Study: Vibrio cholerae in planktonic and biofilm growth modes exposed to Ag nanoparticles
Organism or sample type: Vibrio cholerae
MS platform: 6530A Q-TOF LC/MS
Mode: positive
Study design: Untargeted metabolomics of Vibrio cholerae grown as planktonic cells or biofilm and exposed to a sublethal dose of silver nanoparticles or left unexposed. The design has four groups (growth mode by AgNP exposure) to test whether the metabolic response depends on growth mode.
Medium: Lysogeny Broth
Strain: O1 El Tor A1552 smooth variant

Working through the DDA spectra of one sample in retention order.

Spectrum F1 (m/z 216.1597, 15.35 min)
mz 55.012 abund 530 | mz 57.034 abund 2912 C3H5O+ | mz 57.070 abund 2235 C4H9+ | mz 67.050 abund 1605 | mz 69.070 abund 8554 C5H9+ | mz 79.057 abund 6640 |
mz 83.044 abund 1194 | mz 93.065 abund 2932 | mz 97.064 abund 1294 C6H9O+ | mz 99.065 abund 1506 | mz 100.070 abund 596 | mz 107.081 abund 5224 |
mz 111.080 abund 997 C7H11O+ | mz 111.107 abund 1301 | mz 111.999 abund 596 | mz 135.116 abund 1726 C10H15+ (loss of CH7NO3) | mz 136.099 abund 795 | mz 145.101 abund 1704 C11H13+ (loss of H9NO3) |
mz 152.142 abund 7387 C10H18N+ (loss of CH2O2 + H2O) | mz 153.127 abund 3996 C10H17O+ (loss of CH5NO2) | mz 170.151 abund 3586 | mz 180.137 abund 9999 C11H18NO+ (loss of 2 H2O) | mz 198.145 abund 695
Annotation: The ion is C11H22NO3+. (p = 1.00)

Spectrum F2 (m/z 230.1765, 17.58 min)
mz 57.069 abund 3230 C4H9+ | mz 59.050 abund 2096 C3H7O+ | mz 67.051 abund 1968 | mz 69.070 abund 5258 C5H9+ | mz 71.084 abund 2566 C5H11+ | mz 72.082 abund 1938 C4H10N+ |
mz 79.055 abund 2783 C6H7+ | mz 81.071 abund 5112 C6H9+ | mz 83.085 abund 4851 C6H11+ | mz 86.059 abund 2561 C4H8NO+ | mz 93.071 abund 5102 | mz 97.066 abund 5502 C6H9O+ |
mz 107.083 abund 2408 | mz 110.091 abund 2107 | mz 112.072 abund 2287 | mz 114.085 abund 2029 | mz 121.099 abund 5117 | mz 125.132 abund 2334 C9H17+ |
mz 135.118 abund 2104 | mz 147.113 abund 2597 | mz 149.133 abund 7685 C11H17+ (loss of CH7NO3) | mz 166.159 abund 9999 C11H20N+ (loss of CH2O2 + H2O) | mz 167.138 abund 3254 | mz 177.127 abund 2062 C12H17O+ (loss of 2 H2O + NH3) |
mz 184.170 abund 3916 C11H22NO+ (loss of CH2O2) | mz 194.151 abund 8490 | mz 195.139 abund 3391 | mz 212.166 abund 5483
Annotation: Likely formula C12H23NO3 ([M+H]+, ion C12H24NO3+). Likely class: Fatty Acyls. (p = 0.96).
Ranked candidates for C12H23NO3 [M+H]+: 12-amino-12-oxododecanoic acid, NC(=O)CCCCCCCCCCC(=O)O (in silico), p=0.20; none of these, p=0.80

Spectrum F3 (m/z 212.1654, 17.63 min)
mz 55.054 abund 4621 C4H7+ | mz 57.070 abund 1110 C4H9+ | mz 65.036 abund 1251 | mz 67.054 abund 1892 C5H7+ | mz 69.070 abund 3381 C5H9+ | mz 71.085 abund 3042 C5H11+ |
mz 79.053 abund 902 | mz 81.069 abund 5551 C6H9+ | mz 83.085 abund 3137 C6H11+ | mz 91.049 abund 1802 | mz 93.073 abund 1517 | mz 97.063 abund 6303 |
mz 100.076 abund 4370 C5H10NO+ | mz 105.073 abund 1040 | mz 107.081 abund 3000 | mz 109.105 abund 1356 | mz 111.077 abund 3437 | mz 111.119 abund 1249 |
mz 125.132 abund 2812 C9H17+ (loss of C3H5NO2) | mz 133.101 abund 478 C10H13+ (loss of C2H9NO2) | mz 142.120 abund 985 | mz 149.132 abund 9999 C11H17+ (loss of CH5NO2) | mz 159.113 abund 654 | mz 166.158 abund 5229 C11H20N+ (loss of CH2O2) |
mz 194.155 abund 1171 | mz 212.165 abund 2353 C12H22NO2+ (precursor)
Annotation: The ion is C12H22NO2+. (p = 1.00)

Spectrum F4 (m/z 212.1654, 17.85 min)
mz 55.055 abund 5649 C4H7+ | mz 67.048 abund 1924 | mz 69.070 abund 9999 C5H9+ | mz 71.084 abund 1163 C5H11+ | mz 81.070 abund 2175 C6H9+ | mz 83.086 abund 942 C6H11+ |
mz 93.074 abund 2246 | mz 95.085 abund 3176 C7H11+ | mz 97.057 abund 1327 | mz 98.094 abund 742 | mz 107.085 abund 3418 C8H11+ | mz 108.078 abund 523 |
mz 110.090 abund 935 | mz 111.079 abund 926 | mz 111.116 abund 1271 C8H15+ | mz 121.098 abund 1703 | mz 131.085 abund 1127 C10H11+ (loss of C2H11NO2) | mz 149.131 abund 6147 C11H17+ (loss of CH5NO2) |
mz 166.159 abund 6596 C11H20N+ (loss of CH2O2) | mz 167.142 abund 3623 C11H19O+ (loss of CH3NO) | mz 184.167 abund 1534 | mz 194.162 abund 817
Annotation: The ion is C12H22NO2+. (p = 1.00)

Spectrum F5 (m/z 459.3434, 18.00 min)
mz 55.052 abund 896 | mz 69.066 abund 749 | mz 81.067 abund 1274 | mz 83.084 abund 618 C6H11+ | mz 84.081 abund 1154 C5H10N+ | mz 86.061 abund 697 C4H8NO+ |
mz 93.066 abund 1021 C2H9N2O2+ | mz 95.089 abund 1634 | mz 96.078 abund 606 | mz 100.068 abund 806 | mz 105.072 abund 993 | mz 107.084 abund 428 C8H11+ |
mz 109.095 abund 1571 | mz 111.079 abund 1313 | mz 122.093 abund 430 | mz 123.116 abund 1097 C9H15+ | mz 124.109 abund 428 | mz 142.115 abund 969 |
mz 149.131 abund 2693 | mz 166.162 abund 2185 | mz 167.142 abund 1744 C11H19O+ | mz 184.172 abund 856 | mz 194.154 abund 9599 C12H20NO+ | mz 212.164 abund 9999 C12H22NO2+ |
mz 213.142 abund 981
Annotation: The ion is C24H47N2O6+. Likely class: Fatty Acyls. This ion alone may not settle the call. (p = 0.98)

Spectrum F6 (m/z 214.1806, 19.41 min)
mz 55.054 abund 9999 C4H7+ | mz 67.054 abund 1238 C5H7+ | mz 69.067 abund 5947 | mz 79.055 abund 1977 C6H7+ | mz 81.070 abund 5527 C6H9+ | mz 85.063 abund 908 |
mz 93.068 abund 1573 | mz 95.085 abund 7270 C7H11+ | mz 99.081 abund 597 C6H11O+ | mz 107.081 abund 1166 | mz 109.101 abund 2275 C8H13+ | mz 119.081 abund 748 |
mz 121.100 abund 604 C9H13+ (loss of C3H11NO2) | mz 123.081 abund 1825 | mz 129.088 abund 3049 | mz 133.095 abund 1815 | mz 135.111 abund 1731 | mz 137.130 abund 4309 |
mz 162.133 abund 439
Annotation: The ion is C12H24NO2+. (p = 0.99).
Ranked candidates for C12H20O2 [M+NH4]+: Isopulegyl acetate, C=C(C)C1CCC(C)CC1OC(C)=O, p=0.18; Isodihydrocarveol acetate, C=C(C)C1CCC(C)C(OC(C)=O)C1, p=0.05; none of these, p=0.77

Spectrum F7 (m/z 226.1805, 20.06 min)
mz 55.013 abund 1993 | mz 55.054 abund 4101 C4H7+ | mz 57.071 abund 6865 C4H9+ | mz 67.050 abund 2619 | mz 69.068 abund 3239 | mz 71.082 abund 3332 |
mz 79.055 abund 7914 C6H7+ | mz 81.069 abund 9999 C6H9+ | mz 83.086 abund 6908 C6H11+ | mz 89.019 abund 2184 | mz 93.069 abund 3486 C7H9+ | mz 95.084 abund 6000 C7H11+ |
mz 96.080 abund 1822 | mz 97.101 abund 7870 C7H13+ | mz 100.074 abund 2392 | mz 107.085 abund 6904 C8H11+ | mz 109.098 abund 2088 | mz 110.094 abund 2549 |
mz 121.097 abund 5297 | mz 123.114 abund 2149 | mz 124.108 abund 2683 | mz 125.095 abund 1639 C8H13O+ | mz 156.174 abund 1686 C10H22N+ (loss of C3H2O2) | mz 163.146 abund 2376 C12H19+ (loss of CH5NO2) |
mz 173.132 abund 1610 C13H17+ (loss of 2 H2O + NH3) | mz 180.176 abund 9301 | mz 181.153 abund 1728 | mz 208.170 abund 9936 C13H22NO+ (loss of H2O)
Annotation: The ion is C13H24NO2+. (p = 0.99)

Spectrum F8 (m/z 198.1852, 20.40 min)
mz 55.014 abund 1409 | mz 55.055 abund 6513 C4H7+ | mz 57.035 abund 4099 | mz 57.068 abund 1224 | mz 58.063 abund 550 | mz 69.069 abund 4401 C5H9+ |
mz 71.049 abund 1485 C4H7O+ | mz 71.083 abund 2489 | mz 73.064 abund 3484 C4H9O+ | mz 81.073 abund 2553 | mz 83.085 abund 9999 C6H11+ | mz 95.086 abund 4626 C7H11+ |
mz 95.120 abund 660 | mz 97.065 abund 3523 C6H9O+ | mz 97.099 abund 5175 | mz 100.075 abund 3449 C5H10NO+ (loss of C7H14) | mz 100.116 abund 559 | mz 107.081 abund 1688 |
mz 125.096 abund 1105 C8H13O+ (loss of C4H11N) | mz 163.147 abund 2207 C12H19+ (loss of H2O + NH3) | mz 181.164 abund 1549 | mz 198.181 abund 3794
Annotation: The ion is C12H24NO+. (p = 1.00)

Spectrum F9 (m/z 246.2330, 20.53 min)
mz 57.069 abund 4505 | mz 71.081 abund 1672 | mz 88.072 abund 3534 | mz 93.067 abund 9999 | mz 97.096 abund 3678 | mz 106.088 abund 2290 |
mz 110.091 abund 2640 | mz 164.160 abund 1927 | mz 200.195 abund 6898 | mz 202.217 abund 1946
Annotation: Not annotated.

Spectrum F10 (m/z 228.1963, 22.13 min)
mz 55.056 abund 2018 | mz 67.053 abund 2607 C5H7+ | mz 69.070 abund 1678 C5H9+ | mz 71.047 abund 703 | mz 79.053 abund 710 C6H7+ | mz 81.070 abund 1385 C6H9+ |
mz 83.086 abund 1482 C6H11+ | mz 93.068 abund 594 | mz 95.085 abund 9999 C7H11+ | mz 97.066 abund 596 | mz 97.099 abund 1105 | mz 107.083 abund 1402 |
mz 109.100 abund 2846 C8H13+ | mz 111.073 abund 883 | mz 125.092 abund 659 | mz 133.102 abund 1520 C10H13+ (loss of C3H13NO2) | mz 151.150 abund 519 | mz 175.148 abund 1011 C13H19+ (loss of 2 H2O + NH3) |
mz 193.150 abund 431
Annotation: The ion is C13H26NO2+. (p = 1.00)

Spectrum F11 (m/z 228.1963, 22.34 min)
mz 55.055 abund 9999 C4H7+ | mz 57.071 abund 1149 | mz 67.053 abund 2112 C5H7+ | mz 69.068 abund 2427 C5H9+ | mz 71.047 abund 667 | mz 71.087 abund 1504 |
mz 81.069 abund 2370 C6H9+ | mz 83.085 abund 1410 C6H11+ | mz 85.064 abund 2676 C5H9O+ | mz 91.059 abund 713 | mz 93.067 abund 2407 | mz 95.084 abund 9945 C7H11+ |
mz 97.060 abund 1366 | mz 97.098 abund 1380 | mz 109.101 abund 3606 C8H13+ | mz 121.101 abund 1373 C9H13+ | mz 123.080 abund 611 C8H11O+ | mz 133.100 abund 2334 C10H13+ (loss of C3H13NO2) |
mz 147.120 abund 1243 | mz 151.099 abund 498 | mz 163.146 abund 716 | mz 175.145 abund 2384 | mz 193.165 abund 555
Annotation: The ion is C13H26NO2+. (p = 1.00)

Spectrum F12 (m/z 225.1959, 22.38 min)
mz 57.070 abund 2807 C4H9+ | mz 67.053 abund 1460 | mz 68.055 abund 601 | mz 69.032 abund 590 C4H5O+ | mz 70.065 abund 2164 C4H8N+ | mz 71.084 abund 1577 C5H11+ |
mz 79.052 abund 874 | mz 81.070 abund 1283 C6H9+ | mz 83.084 abund 1097 C6H11+ | mz 84.083 abund 705 | mz 96.080 abund 1030 C6H10N+ | mz 98.093 abund 1545 |
mz 100.108 abund 416 | mz 107.081 abund 818 | mz 110.098 abund 1771 | mz 124.108 abund 2759 | mz 135.118 abund 1391 | mz 138.126 abund 3296 C9H16N+ (loss of C4H9NO) |
mz 180.175 abund 9999 C12H22N+ (loss of CH3NO) | mz 208.167 abund 3601 C13H22NO+ (loss of NH3)
Annotation: The ion is C13H25N2O+. (p = 0.99)
